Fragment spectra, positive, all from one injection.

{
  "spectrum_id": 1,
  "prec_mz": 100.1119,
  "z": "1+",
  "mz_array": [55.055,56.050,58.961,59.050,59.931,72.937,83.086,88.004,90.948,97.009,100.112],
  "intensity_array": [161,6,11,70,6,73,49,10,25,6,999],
  "ann": ["C4H7+ (loss of C2H7N)","C3H6N+ (loss of C3H8)","","","","","C6H11+ (loss of NH3)","","","","C6H14N+ precursor"]
}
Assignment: Ion formula C6H14N+; adduct and structure open. Observed at 1.2 min.

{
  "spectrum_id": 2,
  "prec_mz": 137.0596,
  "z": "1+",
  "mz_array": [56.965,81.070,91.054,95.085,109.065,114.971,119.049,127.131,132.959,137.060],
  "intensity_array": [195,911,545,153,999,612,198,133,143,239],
  "ann": ["","C6H9+ (loss of C2O2)","C7H7+ (loss of CH2O2)","","C7H9O+ (loss of CO)","","C8H7O+ (loss of H2O)","","","C8H9O2+ precursor"]
}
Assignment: Ion formula C8H9O2+; adduct and structure open. Observed at 1.2 min.
Chance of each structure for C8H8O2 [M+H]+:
- Phenylacetic acid, O=C(O)Cc1ccccc1: 13%
- 5-[(E)-but-2-enylidene]furan-2-one, CC=CC=C1C=CC(=O)O1: 3%
- none of these: 84%

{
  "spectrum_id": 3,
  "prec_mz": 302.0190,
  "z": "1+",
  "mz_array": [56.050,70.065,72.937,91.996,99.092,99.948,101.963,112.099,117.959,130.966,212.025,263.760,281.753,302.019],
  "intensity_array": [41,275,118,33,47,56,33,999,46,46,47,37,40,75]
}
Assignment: Unknown. Observed at 2.1 min.

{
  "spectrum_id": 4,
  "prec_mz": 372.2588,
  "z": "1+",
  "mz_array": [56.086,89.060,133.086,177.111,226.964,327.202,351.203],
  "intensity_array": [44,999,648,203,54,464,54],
  "ann": ["","C4H9O2+","C6H13O3+","C8H17O4+","","C14H31O8+ (loss of C2H7N)",""]
}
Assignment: Likely formula C16H34O8 ([M+NH4]+, ion C16H38NO8+). Observed at 2.2 min.
Chance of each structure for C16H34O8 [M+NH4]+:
- CCOCCOCCOCCOCCOCCOCCOCCO: 20%
- none of these: 80%

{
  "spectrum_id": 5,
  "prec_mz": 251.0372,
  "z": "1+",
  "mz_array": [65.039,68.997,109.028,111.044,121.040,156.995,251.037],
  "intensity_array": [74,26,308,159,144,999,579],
  "ann": ["C5H5+","C3HO2+","C6H5O2+","C6H7O2+","","C6H5O3S+ (piece *S(=O)(=O)c1ccc(O)cc1)","C12H11O4S+ precursor"]
}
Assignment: [M+H]+ of Bisphenol S (C12H10O4S); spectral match. O=S(=O)(c1ccc(O)cc1)c1ccc(O)cc1. Observed at 3.3 min.

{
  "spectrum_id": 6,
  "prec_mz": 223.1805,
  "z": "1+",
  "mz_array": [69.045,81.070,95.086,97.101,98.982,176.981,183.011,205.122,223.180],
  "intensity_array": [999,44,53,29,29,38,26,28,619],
  "ann": ["C3H5N2+","C6H9+","C7H11+","","","","","","C13H23N2O+ precursor"]
}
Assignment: Likely formula C13H22N2O ([M+H]+, ion C13H23N2O+). Observed at 3.5 min.
Chance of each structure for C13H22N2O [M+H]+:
- 1-imidazol-1-yldecan-1-one, CCCCCCCCCC(=O)n1ccnc1: 9%
- 5-imidazol-1-yl-5-methyl-2-propan-2-ylcyclohexan-1-ol, CC(C)C1CCC(C)(n2ccnc2)CC1O: 4%
- none of these: 87%

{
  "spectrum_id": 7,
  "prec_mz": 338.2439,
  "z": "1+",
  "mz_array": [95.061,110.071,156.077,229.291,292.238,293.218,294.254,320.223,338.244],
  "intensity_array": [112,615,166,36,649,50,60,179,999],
  "ann": ["C5H7N2+","C5H8N3+","C6H10N3O2+","","C17H30N3O+ (loss of CH2O2)","","C17H32N3O+ (loss of CO2)","","C18H32N3O3+ precursor"]
}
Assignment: Likely formula C18H31N3O3 ([M+H]+, ion C18H32N3O3+). Observed at 3.7 min.
Chance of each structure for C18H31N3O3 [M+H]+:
- 2-(dodecanoylamino)-3-(1H-imidazol-5-yl)propanoic acid, CCCCCCCCCCCC(=O)NC(Cc1cnc[nH]1)C(=O)O: 26%
- none of these: 74%

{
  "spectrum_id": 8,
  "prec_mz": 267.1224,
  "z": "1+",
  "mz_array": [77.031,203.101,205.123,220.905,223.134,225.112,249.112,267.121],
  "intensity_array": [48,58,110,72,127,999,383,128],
  "ann": ["","","C13H17O2+ (loss of CH2O3)","","","C12H17O4+ (loss of C2H2O)","C14H17O4+ (loss of H2O)","C14H19O5+ precursor"]
}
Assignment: Ion formula C14H19O5+; adduct and structure open. Observed at 4.2 min.

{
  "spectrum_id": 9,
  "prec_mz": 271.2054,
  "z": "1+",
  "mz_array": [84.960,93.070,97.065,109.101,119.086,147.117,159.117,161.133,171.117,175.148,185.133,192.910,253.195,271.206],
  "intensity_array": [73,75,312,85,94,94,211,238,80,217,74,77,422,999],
  "ann": ["","C7H9+","C6H9O+","C8H13+","C9H11+","C11H15+","C12H15+","C12H17+","C13H15+","C13H19+ (loss of C6H8O)","C14H17+ (loss of C5H10O)","","C19H25+ (loss of H2O)","C19H27O+ precursor"]
}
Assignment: Ion formula C19H27O+; adduct and structure open. Observed at 4.2 min.

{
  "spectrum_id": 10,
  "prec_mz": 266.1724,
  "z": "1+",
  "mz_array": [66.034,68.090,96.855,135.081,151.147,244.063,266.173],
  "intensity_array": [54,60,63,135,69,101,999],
  "ann": ["C4H4N+","","","C9H11O+","C11H19+","","C13H25NNaO3+ precursor"]
}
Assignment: Ion formula C13H25NNaO3+; adduct and structure open. Another ion of the same compound would help confirm this. Observed at 4.3 min.

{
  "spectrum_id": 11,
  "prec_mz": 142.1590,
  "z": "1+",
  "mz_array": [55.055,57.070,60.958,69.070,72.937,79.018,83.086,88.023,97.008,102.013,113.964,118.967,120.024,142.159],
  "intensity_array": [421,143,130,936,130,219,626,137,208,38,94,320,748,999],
  "ann": ["C4H7+ (loss of C5H13N)","C4H9+ (loss of C5H11N)","","C5H9+ (loss of C4H11N)","","","C6H11+ (loss of C3H9N)","","","","","","","C9H20N+ precursor"]
}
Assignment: Ion formula C9H20N+; adduct and structure open. Observed at 4.4 min.

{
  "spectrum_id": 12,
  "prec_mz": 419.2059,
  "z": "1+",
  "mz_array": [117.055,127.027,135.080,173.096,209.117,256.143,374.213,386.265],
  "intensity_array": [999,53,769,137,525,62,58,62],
  "ann": ["C5H9O3+","","C9H11O+","C12H13O+","C12H17O3+","","",""]
}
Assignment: Likely formula C23H30O7 ([M+H]+, ion C23H31O7+). Observed at 4.6 min.
Chance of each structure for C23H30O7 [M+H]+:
- CC(=O)OCC(O)COc1ccc(C(C)(C)c2ccc(OCC(O)CO)cc2)cc1 (in silico): 14%
- CC(=O)OC(CO)COc1ccc(C(C)(C)c2ccc(OCC(O)CO)cc2)cc1 (in silico): 5%
- none of these: 81%

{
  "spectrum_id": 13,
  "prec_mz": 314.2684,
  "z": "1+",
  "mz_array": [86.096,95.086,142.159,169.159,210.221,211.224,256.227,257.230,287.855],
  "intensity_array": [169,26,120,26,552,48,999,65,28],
  "ann": ["C5H12N+","","C9H20N+","","C14H28N+","","C15H30NO2+ (loss of C3H6O)","",""]
}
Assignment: Best ion formula, uncertain: C18H36NO3+. Observed at 4.6 min.

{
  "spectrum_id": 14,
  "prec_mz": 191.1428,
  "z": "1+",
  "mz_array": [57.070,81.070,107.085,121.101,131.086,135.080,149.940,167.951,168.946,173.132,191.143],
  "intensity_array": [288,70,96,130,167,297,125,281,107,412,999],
  "ann": ["C4H9+","C6H9+","C8H11+ (loss of C5H8O)","C9H13+ (loss of C4H6O)","C10H11+ (loss of C3H8O)","C9H11O+ (loss of C4H8)","","","","C13H17+ (loss of H2O)","C13H19O+ precursor"]
}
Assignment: Ion formula C13H19O+; adduct and structure open. Observed at 4.9 min.

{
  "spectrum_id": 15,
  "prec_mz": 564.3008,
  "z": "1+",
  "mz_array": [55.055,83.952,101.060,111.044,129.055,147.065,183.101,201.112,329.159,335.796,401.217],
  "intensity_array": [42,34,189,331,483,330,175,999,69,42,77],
  "ann": ["C4H7+","","C5H9O2+","C6H7O2+","C6H9O3+","C6H11O4+","C10H15O3+","C10H17O4+","C16H25O7+","","C20H33O8+"]
}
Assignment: Likely formula C26H42O12 ([M+NH4]+, ion C26H46NO12+). Observed at 5.0 min.
Chance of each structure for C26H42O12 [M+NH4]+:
- O=C(O)CCCCC(=O)OCCCCOC(=O)CCCCC(=O)OCCCCOC(=O)CCCCC(=O)O (in silico): 18%
- none of these: 82%

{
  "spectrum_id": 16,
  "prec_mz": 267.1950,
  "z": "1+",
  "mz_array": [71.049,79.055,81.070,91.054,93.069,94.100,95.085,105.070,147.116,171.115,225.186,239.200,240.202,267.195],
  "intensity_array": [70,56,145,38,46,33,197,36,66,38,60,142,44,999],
  "ann": ["C4H7O+","C6H7+","C6H9+","C7H7+","C7H9+","","C7H11+","C8H9+","C11H15+","","C14H25O2+ (loss of C2H2O)","C15H27O2+ (loss of CO)","","C16H27O3+ precursor"]
}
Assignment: Ion formula C16H27O3+; adduct and structure open. Observed at 5.0 min.

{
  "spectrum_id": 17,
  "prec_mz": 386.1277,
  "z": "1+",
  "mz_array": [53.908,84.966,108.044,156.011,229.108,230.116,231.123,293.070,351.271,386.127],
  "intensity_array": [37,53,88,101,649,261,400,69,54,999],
  "ann": ["","","C6H6NO+","C6H6NO2S+","C12H13N4O+","C12H14N4O+•","C12H15N4O+","C12H13N4O3S+ (loss of C6H7N)","","C18H20N5O3S+ precursor"]
}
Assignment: Likely formula C18H19N5O3S ([M+H]+, ion C18H20N5O3S+). Likely class: Benzene and substituted derivatives. Observed at 5.2 min.
Chance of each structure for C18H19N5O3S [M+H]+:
- Nc1ccc(S(=O)(=O)Nc2nc3ccccc3nc2N2CCOCC2)cc1: 11%
- none of these: 89%

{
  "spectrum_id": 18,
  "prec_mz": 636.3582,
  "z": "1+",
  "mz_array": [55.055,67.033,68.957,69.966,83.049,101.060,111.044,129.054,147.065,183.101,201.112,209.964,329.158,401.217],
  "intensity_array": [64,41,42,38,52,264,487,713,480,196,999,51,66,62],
  "ann": ["C4H7+","","","","C5H7O+","C5H9O2+","C6H7O2+","C6H9O3+","C6H11O4+","C10H15O3+","C10H17O4+","","","C20H33O8+"]
}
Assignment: Likely formula C30H50O13 ([M+NH4]+, ion C30H54NO13+). Observed at 5.3 min.
Chance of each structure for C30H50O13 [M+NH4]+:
- O=C(O)CCCCC(=O)OCCCCOC(=O)CCCCC(=O)OCCCCOC(=O)CCCCC(=O)OCCCCO (in silico): 19%
- none of these: 81%

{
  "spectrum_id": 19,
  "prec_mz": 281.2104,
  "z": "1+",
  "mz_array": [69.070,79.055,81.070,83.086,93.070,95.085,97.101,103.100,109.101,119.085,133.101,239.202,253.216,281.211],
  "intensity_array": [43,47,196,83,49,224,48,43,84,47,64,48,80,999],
  "ann": ["C5H9+","C6H7+","C6H9+","C6H11+","C7H9+","C7H11+","C7H13+","","C8H13+","C9H11+","C10H13+","","C16H29O2+ (loss of CO)","C17H29O3+ precursor"]
}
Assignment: Ion formula C17H29O3+; adduct and structure open. Observed at 5.4 min.

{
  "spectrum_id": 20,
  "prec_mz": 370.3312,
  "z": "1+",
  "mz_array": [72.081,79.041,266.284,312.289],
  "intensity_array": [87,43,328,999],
  "ann": ["C4H10N+","","C18H36N+","C19H38NO2+ (loss of C3H6O)"]
}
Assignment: Ion formula C22H44NO3+; adduct and structure open. Observed at 6.1 min.

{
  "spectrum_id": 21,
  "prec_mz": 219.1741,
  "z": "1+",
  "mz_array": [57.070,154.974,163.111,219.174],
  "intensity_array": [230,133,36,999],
  "ann": ["C4H9+","","C11H15O+ (loss of C4H8)","C15H23O+ precursor"]
}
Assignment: Likely formula C15H22O ([M+H]+, ion C15H23O+). Observed at 6.6 min.
Chance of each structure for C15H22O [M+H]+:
- 3,5-Di-tert-butylbenzaldehyde, CC(C)(C)c1cc(C=O)cc(C(C)(C)C)c1: 18%
- none of these: 82%

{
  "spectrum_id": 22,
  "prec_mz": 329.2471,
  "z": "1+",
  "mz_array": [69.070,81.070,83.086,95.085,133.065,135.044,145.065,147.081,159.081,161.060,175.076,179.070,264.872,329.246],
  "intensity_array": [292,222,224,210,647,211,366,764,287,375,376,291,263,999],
  "ann": ["C5H9+","C6H9+","C6H11+","C7H11+","C9H9O+","C8H7O2+","C10H9O+","C10H11O+","C11H11O+","C10H9O2+","C11H11O2+","","","C22H33O2+ precursor"]
}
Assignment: Ion formula C22H33O2+; adduct and structure open. Observed at 6.8 min.

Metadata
Organism: Homo sapiens
Mass spectrometer: Q Exactive
Sample metadata: sampling clock time: 17:20; clinical group: sleep deprivation; method: C18 positive mode Q Exactive; extract: methanol-water (4:1); material: blood plasma; time: Visit1
Dataset: ONR Primary - Human-Plasma
Keywords: GNPS, metabolomics, sleep, humans
